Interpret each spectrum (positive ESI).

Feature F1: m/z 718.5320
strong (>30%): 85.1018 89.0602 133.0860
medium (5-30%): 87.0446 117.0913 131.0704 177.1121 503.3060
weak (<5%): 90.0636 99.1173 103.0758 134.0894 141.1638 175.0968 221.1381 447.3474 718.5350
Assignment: Ion C35H76NO13+, likely [M+NH4]+ of C35H72O13; structure open. RT 5.3 min.
Peak formulas, by exact mass: 718.5350: C35H76NO13+ (precursor); 503.3060: C22H47O12+; 177.1121: C8H17O4+; 133.0860: C6H13O3+; 131.0704: C6H11O3+; 117.0913: C6H13O2+; 103.0758: C5H11O2+; 89.0602: C4H9O2+; 87.0446: C4H7O2+; 85.1018: C6H13+
Ranked candidates for C35H72O13 [M+NH4]+: CCCCCCCCCCCOCCOCCOCCOCCOCCOCCOCCOCCOCCOCCOCCOCCO: 0.48; something else: 0.52

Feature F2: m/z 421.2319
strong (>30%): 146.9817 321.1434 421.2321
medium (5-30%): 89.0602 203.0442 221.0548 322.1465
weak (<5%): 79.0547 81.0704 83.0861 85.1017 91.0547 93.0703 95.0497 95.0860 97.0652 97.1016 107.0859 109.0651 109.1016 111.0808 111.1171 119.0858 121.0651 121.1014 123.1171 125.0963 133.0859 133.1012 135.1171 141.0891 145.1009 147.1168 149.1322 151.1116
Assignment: Ion formula C18H39NaO7P+; adduct and structure open. RT 5.3 min.
Peak formulas, by exact mass: 421.2321: C18H39NaO7P+ (precursor); 321.1434: C12H27NaO6P+; 221.0548: C6H15NaO5P+; 203.0442: C6H13NaO4P+; 146.9817: C2H5NaO4P+; 141.0891: C6H14NaO2+; 133.1012: C10H13+; 133.0859: C6H13O3+; 119.0858: C9H11+; 109.1016: C8H13+; 109.0651: C7H9O+; 107.0859: C8H11+; 97.0652: C6H9O+; 95.0860: C7H11+; 95.0497: C6H7O+; 93.0703: C7H9+; 89.0602: C4H9O2+; 85.1017: C6H13+; 81.0704: C6H9+

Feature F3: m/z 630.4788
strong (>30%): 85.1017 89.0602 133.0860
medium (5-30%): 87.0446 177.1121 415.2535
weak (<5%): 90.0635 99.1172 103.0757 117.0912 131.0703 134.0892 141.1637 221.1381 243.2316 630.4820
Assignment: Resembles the [M+NH4]+ spectrum of Polidocanol (CCCCCCCCCCCCOCCOCCOCCOCCOCCOCCOCCOCCOCCO, m/z 600.4681); the precursor differs by +CH2O. 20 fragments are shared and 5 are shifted. So [M+NH4]+ of C31H64O11. The scaffold is a hypothesis. RT 5.4 min.
Peak formulas, by exact mass: 630.4820: C31H68NO11+ (precursor); 415.2535: C18H39O10+; 243.2316: C15H31O2+; 221.1381: C10H21O5+; 177.1121: C8H17O4+; 133.0860: C6H13O3+; 131.0703: C6H11O3+; 117.0912: C6H13O2+; 103.0757: C5H11O2+; 99.1172: C7H15+; 89.0602: C4H9O2+; 87.0446: C4H7O2+; 85.1017: C6H13+

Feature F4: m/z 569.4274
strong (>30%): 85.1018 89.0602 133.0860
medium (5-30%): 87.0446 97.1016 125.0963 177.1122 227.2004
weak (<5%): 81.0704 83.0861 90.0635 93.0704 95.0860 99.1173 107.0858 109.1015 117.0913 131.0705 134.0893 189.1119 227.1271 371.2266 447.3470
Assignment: Ion C29H61O10+, likely [M+H]+ of C29H60O10; structure open. Likely class: Organooxygen compounds. RT 5.4 min.
Peak formulas, by exact mass: 227.2004: C14H27O2+; 177.1122: C8H17O4+; 133.0860: C6H13O3+; 117.0913: C6H13O2+; 109.1015: C8H13+; 97.1016: C7H13+; 89.0602: C4H9O2+; 87.0446: C4H7O2+; 85.1018: C6H13+; 83.0861: C6H11+
Ranked candidates for C29H60O10 [M+H]+: CCCCCCCCCCCOCCOCCOCCOCCOCCOCCOCCOCCOCCO: 0.52; something else: 0.48

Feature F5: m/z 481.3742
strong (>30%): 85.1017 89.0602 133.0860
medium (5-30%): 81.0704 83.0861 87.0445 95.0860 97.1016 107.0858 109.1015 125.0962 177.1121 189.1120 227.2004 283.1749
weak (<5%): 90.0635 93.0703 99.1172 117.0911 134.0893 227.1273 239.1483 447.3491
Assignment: Ion formula C25H53O8+; adduct and structure open. Another ion of the same compound would help confirm this. RT 5.4 min.
Peak formulas, by exact mass: 283.1749: C12H27O7+; 227.2004: C14H27O2+; 227.1273: C12H19O4+; 189.1120: C9H17O4+; 177.1121: C8H17O4+; 133.0860: C6H13O3+; 109.1015: C8H13+; 107.0858: C8H11+; 99.1172: C7H15+; 97.1016: C7H13+; 95.0860: C7H11+; 89.0602: C4H9O2+; 87.0445: C4H7O2+; 85.1017: C6H13+; 83.0861: C6H11+; 81.0704: C6H9+

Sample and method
Source given for the study: environmental samples
MS platform: Q-Exactive
Preparation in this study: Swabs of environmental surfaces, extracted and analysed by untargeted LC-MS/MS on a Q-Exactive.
Material: environmental swab
Setting: human habitat
Study: MS Human Habitat Group 2
